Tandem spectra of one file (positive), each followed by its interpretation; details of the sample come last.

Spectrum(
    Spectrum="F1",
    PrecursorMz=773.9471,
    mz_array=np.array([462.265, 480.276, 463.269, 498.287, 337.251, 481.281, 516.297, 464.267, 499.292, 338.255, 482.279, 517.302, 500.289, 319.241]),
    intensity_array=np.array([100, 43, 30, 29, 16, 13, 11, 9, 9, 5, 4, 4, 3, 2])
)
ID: No confident match or formula. RT = 4.1 min

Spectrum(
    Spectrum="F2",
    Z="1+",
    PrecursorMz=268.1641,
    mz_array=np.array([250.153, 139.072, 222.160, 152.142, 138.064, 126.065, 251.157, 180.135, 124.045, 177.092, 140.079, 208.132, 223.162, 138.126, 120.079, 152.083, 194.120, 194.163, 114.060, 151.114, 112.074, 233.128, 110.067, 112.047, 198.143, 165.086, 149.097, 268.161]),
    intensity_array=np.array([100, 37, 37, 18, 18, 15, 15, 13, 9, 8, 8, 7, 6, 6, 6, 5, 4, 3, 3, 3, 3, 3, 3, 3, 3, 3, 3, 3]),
    ion=["C13H20N3O2+ (H2O lost)", "", "C12H20N3O+ (CH2O2 lost)", "C10H18N+", "C6H8N3O+", "C5H8N3O+", "", "", "", "", "", "C12H18NO2+ (CH4N2O lost)", "", "C9H16N+", "C8H10N+", "", "", "", "", "", "", "", "", "", "", "", "", "C13H22N3O3+ (precursor)"]
)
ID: Likely formula C13H21N3O3 ([M+H]+, ion C13H22N3O3+). RT = 3.2 min

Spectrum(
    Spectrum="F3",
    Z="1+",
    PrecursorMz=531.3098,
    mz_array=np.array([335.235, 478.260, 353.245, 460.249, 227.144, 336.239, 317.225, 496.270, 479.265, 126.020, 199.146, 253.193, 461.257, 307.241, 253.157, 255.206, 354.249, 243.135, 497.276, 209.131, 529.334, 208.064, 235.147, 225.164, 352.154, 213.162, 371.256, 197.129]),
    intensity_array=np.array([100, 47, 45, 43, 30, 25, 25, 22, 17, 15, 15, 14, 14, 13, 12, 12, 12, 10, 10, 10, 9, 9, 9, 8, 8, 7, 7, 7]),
    ion=["", "C26H40NO5S+ (2 H2O + NH3 lost)", "", "C26H38NO4S+ (H9NO3 lost)", "", "", "", "C26H42NO6S+ (H2O + NH3 lost)", "", "C2H8NO3S+", "C15H19+", "C19H25+", "", "", "", "C14H27N2O2+", "", "C16H19O2+", "", "", "", "C7H14NO4S+", "", "", "", "C16H21+", "C24H35O3+", ""]
)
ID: Likely formula C26H43NO7S ([M+NH4]+, ion C26H47N2O7S+). Class: Steroids and steroid derivatives. RT = 4.0 min.
Candidates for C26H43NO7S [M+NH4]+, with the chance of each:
- 7-oxo-taurodeoxycholate, CC(CCC(=O)NCCS(=O)(=O)O)C1CCC2C3C(=O)CC4CC(O)CCC4(C)C3CC(O)C12C, p=48%
- not listed, p=52%

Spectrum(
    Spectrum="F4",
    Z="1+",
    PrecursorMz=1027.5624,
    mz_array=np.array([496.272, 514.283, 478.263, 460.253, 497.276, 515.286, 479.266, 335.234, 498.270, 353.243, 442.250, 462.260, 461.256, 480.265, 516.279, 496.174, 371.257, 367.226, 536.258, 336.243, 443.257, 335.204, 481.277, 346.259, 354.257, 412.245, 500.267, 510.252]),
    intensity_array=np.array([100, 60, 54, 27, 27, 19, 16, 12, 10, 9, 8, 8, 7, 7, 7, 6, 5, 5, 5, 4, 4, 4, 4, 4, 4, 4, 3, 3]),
    ion=["", "", "", "", "", "", "", "", "", "", "C33H32N+", "", "", "C36H34N+", "", "", "", "", "", "", "", "", "", "", "", "", "", ""]
)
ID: Composition C52H87N2O14S2+; not identified further. RT = 4.0 min

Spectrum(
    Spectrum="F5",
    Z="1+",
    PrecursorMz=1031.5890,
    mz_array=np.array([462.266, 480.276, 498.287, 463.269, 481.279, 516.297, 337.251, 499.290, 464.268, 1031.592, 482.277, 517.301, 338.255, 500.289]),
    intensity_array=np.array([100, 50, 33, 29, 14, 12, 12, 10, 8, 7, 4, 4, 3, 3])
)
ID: Composition C52H91N2O14S2+; not identified further. Class: Steroids and steroid derivatives. RT = 4.1 min

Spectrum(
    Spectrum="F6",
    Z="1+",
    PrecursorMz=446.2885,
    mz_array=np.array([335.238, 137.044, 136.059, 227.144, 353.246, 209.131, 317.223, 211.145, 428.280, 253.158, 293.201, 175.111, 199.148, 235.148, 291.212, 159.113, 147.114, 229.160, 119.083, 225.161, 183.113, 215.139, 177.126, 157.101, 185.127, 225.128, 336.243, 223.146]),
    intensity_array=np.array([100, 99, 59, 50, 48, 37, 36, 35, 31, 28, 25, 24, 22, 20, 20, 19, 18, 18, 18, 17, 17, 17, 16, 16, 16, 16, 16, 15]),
    ion=["C24H31O+", "C4H9O5+", "C4H10NO4+", "C16H19O+", "C24H33O2+ (C2H7NO3 lost)", "C16H17+", "C24H29+", "C16H19+", "C26H38NO4+ (H2O lost)", "C18H21O+", "", "C12H15O+", "C15H19+", "C18H19+", "", "", "", "C16H21O+", "", "C17H21+", "", "", "C12H17O+", "C12H13+", "", "C16H17O+", "", "C17H19+"]
)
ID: Tentative composition C26H40NO5+. Class: Steroids and steroid derivatives. RT = 4.3 min

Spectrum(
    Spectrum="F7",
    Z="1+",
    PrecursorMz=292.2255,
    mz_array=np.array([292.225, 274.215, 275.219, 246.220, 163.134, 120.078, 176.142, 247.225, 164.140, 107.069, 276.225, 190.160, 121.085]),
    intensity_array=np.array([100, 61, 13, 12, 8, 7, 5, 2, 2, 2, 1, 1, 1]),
    ion=["C18H30NO2+ (precursor)", "C18H28NO+ (H2O lost)", "", "C17H28N+ (CH2O2 lost)", "", "", "C12H18N+", "", "", "", "", "", ""]
)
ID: Likely formula C18H29NO2 ([M+H]+, ion C18H30NO2+). RT = 4.2 min

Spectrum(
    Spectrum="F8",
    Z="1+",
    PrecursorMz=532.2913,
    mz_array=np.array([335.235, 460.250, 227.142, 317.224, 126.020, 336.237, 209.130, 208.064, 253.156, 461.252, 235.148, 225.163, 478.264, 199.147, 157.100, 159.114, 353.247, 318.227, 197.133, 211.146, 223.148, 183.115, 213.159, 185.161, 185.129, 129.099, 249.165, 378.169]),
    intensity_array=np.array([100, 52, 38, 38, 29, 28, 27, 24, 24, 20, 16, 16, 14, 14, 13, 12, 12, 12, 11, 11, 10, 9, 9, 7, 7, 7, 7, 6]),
    ion=["C24H31O+", "C26H38NO4S+ (H8O4 lost)", "C16H19O+", "C24H29+", "C2H8NO3S+", "", "C16H17+", "C7H14NO4S+", "C18H21O+", "", "", "C17H21+", "", "C15H19+", "C12H13+", "C12H15+", "", "", "C15H17+", "C16H19+", "C17H19+", "C14H15+", "", "", "", "", "C16H25S+", ""]
)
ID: Likely formula C26H45NO8S ([M+H]+, ion C26H46NO8S+). Class: Steroids and steroid derivatives. RT = 3.6 min.
Candidates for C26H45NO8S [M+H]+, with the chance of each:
- CC(CCC(=O)NCCS(=O)(=O)O)C1CCC2(O)C3C(O)CC4CC(O)CC(O)C4(C)C3CCC12C, p=4%
- CC(CCC(=O)NCCS(=O)(=O)O)C1CCC2C3C(O)C(O)C4CC(O)CCC4(C)C3CC(O)C12C (in silico), p=3%
- CC(CCC(=O)NCCS(=O)(=O)O)C1CCC2C3C(O)CC4CC(O)CC(O)C4(C)C3CC(O)C12C (in silico), p=3%
- not listed, p=90%

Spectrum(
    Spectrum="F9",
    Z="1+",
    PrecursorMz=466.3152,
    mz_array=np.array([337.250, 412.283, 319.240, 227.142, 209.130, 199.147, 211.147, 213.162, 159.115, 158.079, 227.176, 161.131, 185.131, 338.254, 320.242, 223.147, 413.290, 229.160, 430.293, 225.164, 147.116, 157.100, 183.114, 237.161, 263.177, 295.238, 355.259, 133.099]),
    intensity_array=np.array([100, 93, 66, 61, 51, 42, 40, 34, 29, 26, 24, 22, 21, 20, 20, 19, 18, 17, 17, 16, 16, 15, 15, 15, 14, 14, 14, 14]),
    ion=["C24H33O+", "C26H38NO3+ (3 H2O lost)", "C24H31+", "C16H19O+", "C16H17+", "C15H19+", "C16H19+", "C16H21+", "C12H15+", "C7H12NO3+ (piece *C(C)CCC(=O)NCC(=O)O)", "", "C12H17+", "C14H17+", "", "", "C17H19+", "", "", "", "C17H21+", "C11H15+", "C12H13+", "C14H15+", "C18H21+", "", "", "", "C10H13+"]
)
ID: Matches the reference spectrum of glycocholic acid. Formula C26H43NO6, ion [M+H]+, structure CC(CCC(=O)NCC(=O)O)C1CCC2C3C(O)CC4CC(O)CCC4(C)C3CC(O)C12C. Belongs to Lipids and lipid-like molecules > Steroids and steroid derivatives. RT = 4.1 min

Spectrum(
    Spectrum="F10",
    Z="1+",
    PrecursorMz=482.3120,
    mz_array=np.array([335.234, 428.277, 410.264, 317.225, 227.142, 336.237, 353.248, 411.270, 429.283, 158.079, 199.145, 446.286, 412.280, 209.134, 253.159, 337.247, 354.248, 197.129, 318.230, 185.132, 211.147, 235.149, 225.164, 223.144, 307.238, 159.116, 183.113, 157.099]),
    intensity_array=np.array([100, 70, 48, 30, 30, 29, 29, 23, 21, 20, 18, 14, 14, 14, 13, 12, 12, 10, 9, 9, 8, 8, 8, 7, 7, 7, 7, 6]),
    ion=["C24H31O+", "C26H38NO4+ (3 H2O lost)", "", "C24H29+", "C16H19O+", "", "C24H33O2+", "", "", "", "", "C26H40NO5+ (2 H2O lost)", "", "", "C18H21O+", "", "C16H36NO7+", "", "", "C14H17+", "C16H19+", "C18H19+", "C17H21+", "", "C23H31+", "C12H15+", "", "C12H13+"]
)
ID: Likely formula C26H43NO7 ([M+H]+, ion C26H44NO7+). Class: Steroids and steroid derivatives. RT = 4.4 min.
Candidates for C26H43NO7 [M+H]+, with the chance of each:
- CC(CCC(=O)NCC(=O)O)C1CCC2C3C(O)CC4C(O)C(O)CCC4(C)C3CC(O)C12C, p=6%
- CC(CCC(=O)NCC(=O)O)C1CCC2C3C(O)C(O)C4CC(O)CCC4(C)C3CC(O)C12C (in silico), p=5%
- CC(CCC(=O)NCC(=O)O)C1CCC2C3C(O)CC4CC(O)CC(O)C4(C)C3CC(O)C12C (in silico), p=3%
- not listed, p=86%

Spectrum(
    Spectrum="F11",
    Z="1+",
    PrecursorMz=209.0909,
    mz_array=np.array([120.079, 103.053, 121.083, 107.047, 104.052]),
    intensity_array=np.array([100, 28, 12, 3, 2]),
    ion=["C8H10N+ (C2H3NO3 lost)", "C8H7+", "", "", ""]
)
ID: Likely formula C10H12N2O3 ([M+H]+, ion C10H13N2O3+). RT = 2.4 min.
Candidates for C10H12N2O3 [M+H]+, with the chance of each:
- N-carbamoylphenylalanine, NC(=O)NC(Cc1ccccc1)C(=O)O, p=46%
- not listed, p=54%

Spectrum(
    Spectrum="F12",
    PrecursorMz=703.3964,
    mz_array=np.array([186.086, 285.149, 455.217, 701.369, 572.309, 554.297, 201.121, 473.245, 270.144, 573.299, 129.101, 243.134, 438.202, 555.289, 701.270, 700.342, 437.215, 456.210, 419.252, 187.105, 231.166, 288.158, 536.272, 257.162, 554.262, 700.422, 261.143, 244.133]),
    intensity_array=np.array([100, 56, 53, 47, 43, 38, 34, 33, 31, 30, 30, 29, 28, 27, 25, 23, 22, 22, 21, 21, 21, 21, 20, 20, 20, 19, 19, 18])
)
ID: No annotation. RT = 3.0 min

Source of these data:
Source given for the study: animalia
Acquired on: maXis
Preparation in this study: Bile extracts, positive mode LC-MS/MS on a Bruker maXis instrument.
Material: bile
Method: positive mode LC-MS/MS, maXis
Data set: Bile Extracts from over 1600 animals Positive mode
